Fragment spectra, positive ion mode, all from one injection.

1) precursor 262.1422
75.0436; 19 = C3H7O2+ (loss of C12H13NO) / 98.0593; 19 = C5H8NO+ (loss of C10H12O2) / 111.0434; 24 = C6H7O2+ (loss of C9H13NO) / 126.0543; 26 = C6H8NO2+ (loss of C9H12O) / 128.0697; 28 = C6H10NO2+ (loss of C9H10O) / 130.0855; 48 = C6H12NO2+ (loss of C9H8O) / 152.0695; 22 = C8H10NO2+ (loss of C7H10O) / 168.0646; 21 = C8H10NO3+ (loss of C7H10) / 170.0803; 23 = C8H12NO3+ (loss of C7H8) / 185.0798; 17 / 188.0905; 37 / 227.0896; 18 / 244.1116; 22 / 262.1427; 999 = C15H20NO3+ (precursor)
What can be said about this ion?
Ion formula C15H20NO3+; adduct and structure open. (p = 1.00). RT = 2.1 min

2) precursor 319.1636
110.0594; 48 = C6H8NO+ / 111.0435; 55 = C6H7O2+ / 126.0541; 38 / 128.0698; 56 = C6H10NO2+ (loss of C11H13NO2) / 170.0804; 154 = C8H12NO3+ (loss of C9H11NO) / 173.0775; 172 / 180.1008; 999 = C10H14NO2+ (loss of C7H9NO2) / 199.1343; 51 / 255.1483; 46 = C16H19N2O+ (loss of CH2O2 + H2O) / 258.1475; 307 = C16H20NO2+ (loss of CH3NO2) / 287.1589; 69 / 301.1165; 145 / 301.1531; 330 = C17H21N2O3+ (loss of H2O) / 319.1666; 485 = C17H23N2O4+ (precursor)
Best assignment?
Ion formula C17H23N2O4+; adduct and structure open. Likely class: Pyrroles. (p = 0.97). RT = 2.1 min

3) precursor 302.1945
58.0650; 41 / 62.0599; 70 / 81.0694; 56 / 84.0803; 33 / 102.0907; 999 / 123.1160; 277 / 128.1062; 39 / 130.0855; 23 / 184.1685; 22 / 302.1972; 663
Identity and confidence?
No confident match or formula. RT = 2.2 min

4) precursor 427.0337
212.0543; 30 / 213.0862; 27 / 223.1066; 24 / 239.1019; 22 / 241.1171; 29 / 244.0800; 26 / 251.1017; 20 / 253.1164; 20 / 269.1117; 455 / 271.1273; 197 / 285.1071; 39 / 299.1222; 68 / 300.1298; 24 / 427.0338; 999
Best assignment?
Unassigned. RT = 2.2 min

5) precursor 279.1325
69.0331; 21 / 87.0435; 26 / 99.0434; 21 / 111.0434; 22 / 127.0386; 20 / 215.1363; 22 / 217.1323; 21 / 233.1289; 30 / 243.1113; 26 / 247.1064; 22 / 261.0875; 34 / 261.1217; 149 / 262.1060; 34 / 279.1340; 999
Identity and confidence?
No confident match or formula. RT = 2.2 min

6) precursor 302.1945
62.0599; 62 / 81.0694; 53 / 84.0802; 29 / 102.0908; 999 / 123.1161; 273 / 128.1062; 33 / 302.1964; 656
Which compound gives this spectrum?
Not annotated. RT = 2.3 min

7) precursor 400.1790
85.0279; 211 = C4H5O2+ / 87.0436; 150 = C4H7O2+ / 99.0434; 122 = C5H7O2+ / 111.0434; 186 = C6H7O2+ / 113.0227; 228 = C5H5O3+ / 127.0382; 170 = C6H7O3+ / 145.0488; 106 = C6H9O4+ / 155.0330; 999 = C7H7O4+ / 169.0485; 109 = C8H9O4+ / 173.0435; 555 = C7H9O5+ / 187.0592; 145 = C8H11O5+ / 191.0537; 93 = C7H11O6+ / 205.0691; 129 = C8H13O6+ (loss of C7H17NO5) / 365.1248; 108
What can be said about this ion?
Ion C15H30NO11+, likely [M+NH4]+ of C15H26O11; structure open. (p = 0.98). RT = 2.3 min

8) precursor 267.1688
112.0749; 50 = C6H10NO+ (loss of C8H13NO2) / 124.0750; 321 = C7H10NO+ (loss of C7H13NO2) / 167.0803; 37 = C8H11N2O2+ (loss of C6H12O) / 179.1175; 35 = C10H15N2O+ (loss of C4H8O2) / 190.1215; 163 = C12H16NO+ (loss of C2H7NO2) / 207.1135; 36 / 207.1480; 35 = C12H19N2O+ (loss of C2H4O2) / 222.1473; 250 = C13H20NO2+ (loss of CH3NO) / 235.1067; 93 / 235.1425; 284 = C13H19N2O2+ (loss of CH4O) / 249.0858; 46 / 249.1224; 126 / 250.1055; 81 / 267.1696; 999 = C14H23N2O3+ (precursor)
What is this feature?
Ion formula C14H23N2O3+; adduct and structure open. (p = 0.97). RT = 2.5 min

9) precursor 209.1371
59.0490; 249 = C3H7O+ (loss of C6H14O4) / 87.0435; 34 / 89.0591; 999 = C4H9O2+ (loss of C5H12O3) / 103.0747; 108 = C5H11O2+ (loss of C4H10O3) / 107.0696; 43 = C4H11O3+ (loss of C5H10O2) / 133.0851; 377 = C6H13O3+ (loss of C3H8O2) / 149.0591; 39 / 151.0956; 97 = C6H15O4+ (loss of C3H6O) / 168.0644; 67 / 177.1012; 33 / 178.0850; 34 / 191.0802; 58 / 191.1156; 60 / 192.1006; 59
Which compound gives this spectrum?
Ion C9H21O5+, likely [M+H]+ of C9H20O5; structure open. Likely class: Organooxygen compounds. (p = 0.96). RT = 2.5 min.
Possible structures for C9H20O5 [M+H]+ (probability): 2-[2-[2-(2-hydroxyethoxy)ethoxy]ethoxy]propan-1-ol, CC(CO)OCCOCCOCCO (in silico) 16% | COCCOCCOCCOCCO 6% | none of these 78%

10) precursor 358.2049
75.0437; 100 = C3H7O2+ / 89.0592; 344 = C4H9O2+ / 107.0696; 30 / 116.0702; 31 / 133.0852; 191 = C6H13O3+ / 151.0957; 34 / 172.0960; 28 / 177.1117; 39 / 195.1217; 999 = C8H19O5+ (loss of C6H13NO4) / 277.1065; 34 / 305.1009; 39 / 322.0910; 32 / 323.1114; 67 / 341.1222; 62
Annotation?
Ion C14H32NO9+, likely [M+NH4]+ of C14H28O9; structure open. (p = 0.96). RT = 2.6 min

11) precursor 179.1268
57.0334; 24 / 59.0491; 999 = C3H7O+ (loss of C5H12O3) / 72.0439; 20 / 103.0747; 158 = C5H11O2+ (loss of C3H8O2) / 162.0539; 25
What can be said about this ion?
Ion C8H19O4+, likely [M+H]+ of C8H18O4; structure open. Likely class: Organooxygen compounds. (p = 0.98). RT = 2.6 min.
Possible structures for C8H18O4 [M+H]+ (probability): 2-(2-(2-ethoxyethoxy)ethoxy)ethanol, COCCOCCOCCOC 30% | 1-[2-(2-hydroxypropoxy)ethoxy]propan-2-ol, CC(O)COCCOCC(C)O 4% | none of these 66%

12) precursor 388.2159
89.0591; 394 = C4H9O2+ / 114.0907; 58 / 133.0852; 357 = C6H13O3+ / 177.1112; 68 = C8H17O4+ / 195.1224; 44 = C8H19O5+ (loss of C7H15NO5) / 239.1474; 999 = C10H23O6+ (loss of C5H11NO4) / 289.1053; 46 / 307.0793; 44 / 307.1160; 62 / 335.1108; 86 / 353.0835; 76 / 353.1214; 98 / 371.1325; 52 / 388.2127; 192 = C15H34NO10+ (precursor)
Annotation?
Ion C15H34NO10+, likely [M+NH4]+ of C15H30O10; structure open. (p = 0.95). RT = 2.7 min

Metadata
Source given for the study: environmental samples
Preparation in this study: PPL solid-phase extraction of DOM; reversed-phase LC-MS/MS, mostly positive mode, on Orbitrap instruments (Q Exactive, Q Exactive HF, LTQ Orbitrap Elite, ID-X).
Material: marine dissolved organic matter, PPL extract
Extract: PPL solid-phase extraction
Method: laboratory 30
Project: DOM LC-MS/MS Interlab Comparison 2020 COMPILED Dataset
